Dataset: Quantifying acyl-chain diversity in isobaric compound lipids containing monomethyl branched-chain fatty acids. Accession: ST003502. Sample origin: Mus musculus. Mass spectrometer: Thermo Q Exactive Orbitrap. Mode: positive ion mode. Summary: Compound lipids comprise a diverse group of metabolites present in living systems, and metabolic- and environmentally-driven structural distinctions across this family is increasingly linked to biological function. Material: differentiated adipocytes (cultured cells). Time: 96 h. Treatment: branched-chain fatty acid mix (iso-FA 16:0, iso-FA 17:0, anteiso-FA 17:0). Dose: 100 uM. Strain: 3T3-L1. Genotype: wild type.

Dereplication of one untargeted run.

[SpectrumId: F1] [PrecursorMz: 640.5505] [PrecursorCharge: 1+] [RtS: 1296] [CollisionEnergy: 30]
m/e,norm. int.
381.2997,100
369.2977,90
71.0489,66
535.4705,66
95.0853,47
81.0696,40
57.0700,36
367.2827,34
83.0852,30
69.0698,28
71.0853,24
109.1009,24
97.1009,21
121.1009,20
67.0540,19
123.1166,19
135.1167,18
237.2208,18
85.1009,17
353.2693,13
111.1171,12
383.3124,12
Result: Best ion formula, uncertain: C38H74NO6+.
Assigned peaks: 57.0700 = C4H9+; 67.0540 = C5H7+; 69.0698 = C5H9+; 71.0489 = C4H7O+; 71.0853 = C5H11+; 81.0696 = C6H9+; 83.0852 = C6H11+; 85.1009 = C6H13+; 95.0853 = C7H11+; 97.1009 = C7H13+; 109.1009 = C8H13+; 111.1171 = C8H15+; 121.1009 = C9H13+; 123.1166 = C9H15+; 135.1167 = C10H15+; 237.2208 = C16H29O+; 367.2827 = C22H39O4+; 381.2997 = C23H41O4+; 535.4705 = C34H63O4+

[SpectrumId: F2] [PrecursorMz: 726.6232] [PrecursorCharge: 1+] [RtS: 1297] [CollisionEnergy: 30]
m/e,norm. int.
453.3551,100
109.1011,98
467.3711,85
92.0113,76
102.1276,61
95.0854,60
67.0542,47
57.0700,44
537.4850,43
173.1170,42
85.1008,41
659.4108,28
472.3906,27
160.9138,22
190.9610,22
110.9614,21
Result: Composition C43H84NO7+; not identified further.
Assigned peaks: 57.0700 = C4H9+; 67.0542 = C5H7+; 85.1008 = C6H13+; 95.0854 = C7H11+; 109.1011 = C8H13+; 173.1170 = C9H17O3+; 453.3551 = C27H49O5+; 467.3711 = C28H51O5+; 537.4850 = C34H65O4+

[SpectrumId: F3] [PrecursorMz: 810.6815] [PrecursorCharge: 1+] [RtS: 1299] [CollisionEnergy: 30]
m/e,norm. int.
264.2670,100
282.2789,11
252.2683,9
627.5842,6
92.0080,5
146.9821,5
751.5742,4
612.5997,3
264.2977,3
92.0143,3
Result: Level 3: HexCer 18:1;O2/24:1 | C48H91NO8 | [M+H]+.
Assigned peaks: 252.2683 = C17H34N+; 264.2670 = C18H34N+; 282.2789 = C18H36NO+

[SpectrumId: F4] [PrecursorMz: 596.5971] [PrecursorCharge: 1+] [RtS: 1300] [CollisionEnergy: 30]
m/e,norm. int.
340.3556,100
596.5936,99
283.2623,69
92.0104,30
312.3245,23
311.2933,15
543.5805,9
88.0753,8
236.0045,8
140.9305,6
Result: Composition C38H78NO3+; not identified further.
Assigned peaks: 283.2623 = C18H35O2+; 311.2933 = C20H39O2+; 312.3245 = C20H42NO+; 340.3556 = C22H46NO+; 596.5936 = C38H78NO3+ (precursor)

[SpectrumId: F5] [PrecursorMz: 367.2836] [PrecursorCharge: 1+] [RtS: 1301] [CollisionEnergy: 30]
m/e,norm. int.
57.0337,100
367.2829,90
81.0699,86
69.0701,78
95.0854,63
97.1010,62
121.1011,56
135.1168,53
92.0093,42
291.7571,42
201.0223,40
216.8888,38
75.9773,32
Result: Best ion formula, uncertain: C22H39O4+.
Assigned peaks: 57.0337 = C3H5O+; 69.0701 = C5H9+; 81.0699 = C6H9+; 95.0854 = C7H11+; 97.1010 = C7H13+; 121.1011 = C9H13+; 135.1168 = C10H15+; 367.2829 = C22H39O4+ (precursor)

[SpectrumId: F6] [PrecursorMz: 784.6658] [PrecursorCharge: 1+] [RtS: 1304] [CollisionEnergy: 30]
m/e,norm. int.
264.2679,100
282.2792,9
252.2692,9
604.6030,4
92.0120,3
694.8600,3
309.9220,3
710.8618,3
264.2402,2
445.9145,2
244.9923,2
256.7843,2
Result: Lipid: HexCer 18:1;O2/22:0 (C46H89NO8, [M+H]+).
Assigned peaks: 264.2679 = C18H34N+; 282.2792 = C18H36NO+

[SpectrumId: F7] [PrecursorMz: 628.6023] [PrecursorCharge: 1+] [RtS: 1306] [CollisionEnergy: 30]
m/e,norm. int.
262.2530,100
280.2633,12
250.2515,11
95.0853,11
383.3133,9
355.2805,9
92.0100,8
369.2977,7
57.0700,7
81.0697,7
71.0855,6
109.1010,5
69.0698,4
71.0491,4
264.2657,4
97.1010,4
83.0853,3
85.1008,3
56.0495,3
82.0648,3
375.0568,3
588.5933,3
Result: Likely formula C42H79NO3 ([M+H-H2O]+, ion C42H78NO2+).
Assigned peaks: 57.0700 = C4H9+; 69.0698 = C5H9+; 71.0491 = C4H7O+; 71.0855 = C5H11+; 81.0697 = C6H9+; 95.0853 = C7H11+; 109.1010 = C8H13+; 250.2515 = C17H32N+; 262.2530 = C18H32N+; 280.2633 = C18H34NO+

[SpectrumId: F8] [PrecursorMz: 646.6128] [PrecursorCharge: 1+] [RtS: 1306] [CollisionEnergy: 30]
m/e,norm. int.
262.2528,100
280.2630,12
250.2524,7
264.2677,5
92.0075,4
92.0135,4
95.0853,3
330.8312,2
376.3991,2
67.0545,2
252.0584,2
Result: Likely formula C42H79NO3 ([M+H]+, ion C42H80NO3+).
Assigned peaks: 250.2524 = C17H32N+; 262.2528 = C18H32N+; 264.2677 = C18H34N+; 280.2630 = C18H34NO+

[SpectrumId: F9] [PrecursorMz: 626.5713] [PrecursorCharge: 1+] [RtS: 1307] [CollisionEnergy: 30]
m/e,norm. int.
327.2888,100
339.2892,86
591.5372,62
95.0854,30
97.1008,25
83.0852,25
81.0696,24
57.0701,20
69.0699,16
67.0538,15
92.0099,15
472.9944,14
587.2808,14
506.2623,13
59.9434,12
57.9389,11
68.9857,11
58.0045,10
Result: Likely formula C38H72O5 ([M+NH4]+, ion C38H76NO5+).
Assigned peaks: 57.0701 = C4H9+; 67.0538 = C5H7+; 69.0699 = C5H9+; 81.0696 = C6H9+; 83.0852 = C6H11+; 95.0854 = C7H11+; 97.1008 = C7H13+; 327.2888 = C20H39O3+; 339.2892 = C21H39O3+

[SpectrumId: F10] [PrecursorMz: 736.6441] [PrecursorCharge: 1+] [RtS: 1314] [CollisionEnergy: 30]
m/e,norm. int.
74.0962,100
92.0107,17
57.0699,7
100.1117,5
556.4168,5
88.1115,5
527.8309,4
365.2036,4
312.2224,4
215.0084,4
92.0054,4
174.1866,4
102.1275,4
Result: Best ion formula, uncertain: C45H86NO6+.
Assigned peaks: 57.0699 = C4H9+; 74.0962 = C4H12N+; 88.1115 = C5H14N+; 100.1117 = C6H14N+

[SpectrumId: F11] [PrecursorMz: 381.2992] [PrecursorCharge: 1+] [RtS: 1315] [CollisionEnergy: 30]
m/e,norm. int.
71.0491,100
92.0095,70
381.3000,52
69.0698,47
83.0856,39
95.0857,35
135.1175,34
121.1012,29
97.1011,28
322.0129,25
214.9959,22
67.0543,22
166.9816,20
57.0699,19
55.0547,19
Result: Composition C23H41O4+; not identified further. May be an in-source fragment.
Assigned peaks: 55.0547 = C4H7+; 57.0699 = C4H9+; 67.0543 = C5H7+; 69.0698 = C5H9+; 71.0491 = C4H7O+; 83.0856 = C6H11+; 95.0857 = C7H11+; 97.1011 = C7H13+; 121.1012 = C9H13+; 135.1175 = C10H15+; 381.3000 = C23H41O4+ (precursor)

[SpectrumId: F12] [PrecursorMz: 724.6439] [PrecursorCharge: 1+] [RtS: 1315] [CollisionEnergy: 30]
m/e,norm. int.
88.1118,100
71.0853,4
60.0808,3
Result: The ion is best explained as C44H86NO6+.
Assigned peaks: 71.0853 = C5H11+

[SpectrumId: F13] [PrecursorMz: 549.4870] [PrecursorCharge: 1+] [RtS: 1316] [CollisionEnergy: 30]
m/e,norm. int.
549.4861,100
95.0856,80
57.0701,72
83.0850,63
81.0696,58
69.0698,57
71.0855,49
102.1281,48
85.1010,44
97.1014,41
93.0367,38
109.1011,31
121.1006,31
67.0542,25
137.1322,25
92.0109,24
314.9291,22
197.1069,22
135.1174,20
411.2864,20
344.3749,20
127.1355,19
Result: Likely formula C35H66O5 ([M+H-H2O]+, ion C35H65O4+). Likely class: Glycerolipids.
Assigned peaks: 57.0701 = C4H9+; 67.0542 = C5H7+; 69.0698 = C5H9+; 71.0855 = C5H11+; 81.0696 = C6H9+; 83.0850 = C6H11+; 85.1010 = C6H13+; 95.0856 = C7H11+; 97.1014 = C7H13+; 109.1011 = C8H13+; 121.1006 = C9H13+; 135.1174 = C10H15+; 137.1322 = C10H17+; 549.4861 = C35H65O4+ (precursor)

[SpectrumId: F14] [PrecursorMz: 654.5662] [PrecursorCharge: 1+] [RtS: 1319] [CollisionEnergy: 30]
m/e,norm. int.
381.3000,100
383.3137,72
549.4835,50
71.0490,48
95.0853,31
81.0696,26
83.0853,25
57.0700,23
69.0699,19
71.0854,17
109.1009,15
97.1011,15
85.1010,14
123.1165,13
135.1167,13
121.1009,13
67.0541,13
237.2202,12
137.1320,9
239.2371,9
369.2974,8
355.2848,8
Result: Likely formula C39H72O6 ([M+NH4]+, ion C39H76NO6+).
Assigned peaks: 57.0700 = C4H9+; 67.0541 = C5H7+; 69.0699 = C5H9+; 71.0490 = C4H7O+; 71.0854 = C5H11+; 81.0696 = C6H9+; 83.0853 = C6H11+; 85.1010 = C6H13+; 95.0853 = C7H11+; 97.1011 = C7H13+; 109.1009 = C8H13+; 121.1009 = C9H13+; 123.1165 = C9H15+; 135.1167 = C10H15+; 137.1320 = C10H17+; 237.2202 = C16H29O+; 239.2371 = C16H31O+; 381.3000 = C23H41O4+; 383.3137 = C23H43O4+

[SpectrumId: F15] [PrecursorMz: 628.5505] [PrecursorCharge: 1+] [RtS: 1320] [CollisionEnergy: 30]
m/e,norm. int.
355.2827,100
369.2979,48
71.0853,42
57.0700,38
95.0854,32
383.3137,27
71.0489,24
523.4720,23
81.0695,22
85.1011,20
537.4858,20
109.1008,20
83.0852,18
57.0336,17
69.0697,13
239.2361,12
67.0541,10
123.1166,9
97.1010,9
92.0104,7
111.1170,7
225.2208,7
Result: Likely formula C37H70O6 ([M+NH4]+, ion C37H74NO6+).
Assigned peaks: 57.0336 = C3H5O+; 57.0700 = C4H9+; 67.0541 = C5H7+; 69.0697 = C5H9+; 71.0489 = C4H7O+; 71.0853 = C5H11+; 81.0695 = C6H9+; 83.0852 = C6H11+; 85.1011 = C6H13+; 95.0854 = C7H11+; 97.1010 = C7H13+; 109.1008 = C8H13+; 111.1170 = C8H15+; 123.1166 = C9H15+; 225.2208 = C15H29O+; 239.2361 = C16H31O+; 355.2827 = C21H39O4+; 383.3137 = C23H43O4+; 523.4720 = C33H63O4+; 537.4858 = C34H65O4+

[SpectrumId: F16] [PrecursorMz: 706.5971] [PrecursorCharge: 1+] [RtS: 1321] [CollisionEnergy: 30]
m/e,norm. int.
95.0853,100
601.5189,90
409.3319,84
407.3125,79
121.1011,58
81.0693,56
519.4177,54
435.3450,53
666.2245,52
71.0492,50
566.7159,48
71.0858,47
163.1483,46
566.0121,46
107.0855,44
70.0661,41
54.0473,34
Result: Likely formula C43H76O6 ([M+NH4]+, ion C43H80NO6+).
Assigned peaks: 71.0492 = C4H7O+; 71.0858 = C5H11+; 81.0693 = C6H9+; 95.0853 = C7H11+; 107.0855 = C8H11+; 121.1011 = C9H13+; 163.1483 = C12H19+; 435.3450 = C27H47O4+; 601.5189 = C39H69O4+

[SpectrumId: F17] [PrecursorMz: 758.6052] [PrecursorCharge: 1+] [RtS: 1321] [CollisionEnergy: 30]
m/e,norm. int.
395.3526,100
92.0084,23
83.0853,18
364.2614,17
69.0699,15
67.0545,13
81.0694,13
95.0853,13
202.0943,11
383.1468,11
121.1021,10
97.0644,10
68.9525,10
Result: Likely formula C43H84NO7P ([M+H]+, ion C43H85NO7P+). Likely class: Glycerophospholipids.
Assigned peaks: 67.0545 = C5H7+; 69.0699 = C5H9+; 81.0694 = C6H9+; 83.0853 = C6H11+; 95.0853 = C7H11+; 97.0644 = C6H9O+; 364.2614 = C18H39NO4P+; 395.3526 = C28H45N+•

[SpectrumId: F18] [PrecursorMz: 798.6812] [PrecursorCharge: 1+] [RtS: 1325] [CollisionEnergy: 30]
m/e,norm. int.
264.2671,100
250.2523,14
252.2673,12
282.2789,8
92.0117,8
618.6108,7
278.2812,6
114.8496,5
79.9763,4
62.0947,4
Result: HexCer 18:1;O2/23:0, C47H91NO8, [M+H]+; hexosylceramide by its class-specific fragments. Double-bond positions are not determined.
Assigned peaks: 250.2523 = C17H32N+; 252.2673 = C17H34N+; 264.2671 = C18H34N+; 282.2789 = C18H36NO+

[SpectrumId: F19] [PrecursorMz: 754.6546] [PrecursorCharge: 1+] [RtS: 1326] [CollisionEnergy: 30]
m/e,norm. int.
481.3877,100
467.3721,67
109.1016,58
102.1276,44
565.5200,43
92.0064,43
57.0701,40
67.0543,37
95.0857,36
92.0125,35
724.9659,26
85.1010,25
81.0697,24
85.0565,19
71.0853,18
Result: Composition C45H88NO7+; not identified further.
Assigned peaks: 57.0701 = C4H9+; 67.0543 = C5H7+; 71.0853 = C5H11+; 81.0697 = C6H9+; 85.1010 = C6H13+; 95.0857 = C7H11+; 109.1016 = C8H13+; 467.3721 = C28H51O5+; 481.3877 = C29H53O5+

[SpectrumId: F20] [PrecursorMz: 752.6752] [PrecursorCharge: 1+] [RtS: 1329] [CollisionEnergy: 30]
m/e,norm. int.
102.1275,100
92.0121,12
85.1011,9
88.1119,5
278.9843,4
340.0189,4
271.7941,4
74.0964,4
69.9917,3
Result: The ion is best explained as C46H90NO6+.
Assigned peaks: 85.1011 = C6H13+

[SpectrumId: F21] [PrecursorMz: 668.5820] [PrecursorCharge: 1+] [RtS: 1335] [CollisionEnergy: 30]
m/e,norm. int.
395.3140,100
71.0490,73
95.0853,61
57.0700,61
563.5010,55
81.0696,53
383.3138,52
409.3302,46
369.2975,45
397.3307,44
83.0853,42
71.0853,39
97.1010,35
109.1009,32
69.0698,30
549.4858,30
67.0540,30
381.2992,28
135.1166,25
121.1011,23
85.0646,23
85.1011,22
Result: Likely formula C40H74O6 ([M+NH4]+, ion C40H78NO6+).
Assigned peaks: 57.0700 = C4H9+; 67.0540 = C5H7+; 69.0698 = C5H9+; 71.0490 = C4H7O+; 71.0853 = C5H11+; 81.0696 = C6H9+; 83.0853 = C6H11+; 85.0646 = C5H9O+; 85.1011 = C6H13+; 95.0853 = C7H11+; 97.1010 = C7H13+; 109.1009 = C8H13+; 121.1011 = C9H13+; 135.1166 = C10H15+; 381.2992 = C23H41O4+; 383.3138 = C23H43O4+; 395.3140 = C24H43O4+; 397.3307 = C24H45O4+; 409.3302 = C25H45O4+; 549.4858 = C35H65O4+; 563.5010 = C36H67O4+

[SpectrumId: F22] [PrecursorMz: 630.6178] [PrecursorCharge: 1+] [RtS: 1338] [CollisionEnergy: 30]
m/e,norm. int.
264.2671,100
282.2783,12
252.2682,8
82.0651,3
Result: [M+H-H2O]+ of Cer 18:1;O2/24:1, C42H81NO3 (rule-based lipid annotation). Double-bond positions are not determined.
Assigned peaks: 252.2682 = C17H34N+; 264.2671 = C18H34N+; 282.2783 = C18H36NO+

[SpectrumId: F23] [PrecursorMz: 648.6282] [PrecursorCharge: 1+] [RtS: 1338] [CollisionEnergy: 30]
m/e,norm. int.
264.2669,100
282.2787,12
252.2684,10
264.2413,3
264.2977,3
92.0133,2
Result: Level 3: Cer 18:1;O2/24:1 | C42H81NO3 | [M+H]+. Double-bond positions are not determined.
Assigned peaks: 252.2684 = C17H34N+; 282.2787 = C18H36NO+

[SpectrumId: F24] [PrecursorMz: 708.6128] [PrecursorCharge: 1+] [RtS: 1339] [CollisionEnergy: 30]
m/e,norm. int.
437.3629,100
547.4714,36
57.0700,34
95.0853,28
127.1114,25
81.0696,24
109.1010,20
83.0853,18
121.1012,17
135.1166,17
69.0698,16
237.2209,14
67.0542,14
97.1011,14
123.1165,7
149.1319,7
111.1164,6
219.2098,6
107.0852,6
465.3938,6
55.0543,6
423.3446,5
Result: [M+NH4]+ of TG 40:2, C43H78O6 (rule-based lipid annotation).
Assigned peaks: 55.0543 = C4H7+; 57.0700 = C4H9+; 67.0542 = C5H7+; 69.0698 = C5H9+; 81.0696 = C6H9+; 83.0853 = C6H11+; 95.0853 = C7H11+; 97.1011 = C7H13+; 107.0852 = C8H11+; 109.1010 = C8H13+; 111.1164 = C8H15+; 121.1012 = C9H13+; 123.1165 = C9H15+; 127.1114 = C8H15O+; 135.1166 = C10H15+; 149.1319 = C11H17+; 219.2098 = C16H27+; 237.2209 = C16H29O+; 423.3446 = C26H47O4+; 437.3629 = C27H49O4+; 465.3938 = C29H53O4+; 547.4714 = C35H63O4+

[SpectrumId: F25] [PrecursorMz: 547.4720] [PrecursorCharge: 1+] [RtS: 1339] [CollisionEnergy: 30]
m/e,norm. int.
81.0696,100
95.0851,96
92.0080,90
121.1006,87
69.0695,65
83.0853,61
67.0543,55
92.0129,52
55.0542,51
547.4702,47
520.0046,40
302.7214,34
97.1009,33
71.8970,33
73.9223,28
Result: Composition C35H63O4+; not identified further. Likely class: Glycerolipids.
Assigned peaks: 55.0542 = C4H7+; 67.0543 = C5H7+; 69.0695 = C5H9+; 81.0696 = C6H9+; 83.0853 = C6H11+; 95.0851 = C7H11+; 97.1009 = C7H13+; 121.1006 = C9H13+; 547.4702 = C35H63O4+ (precursor)
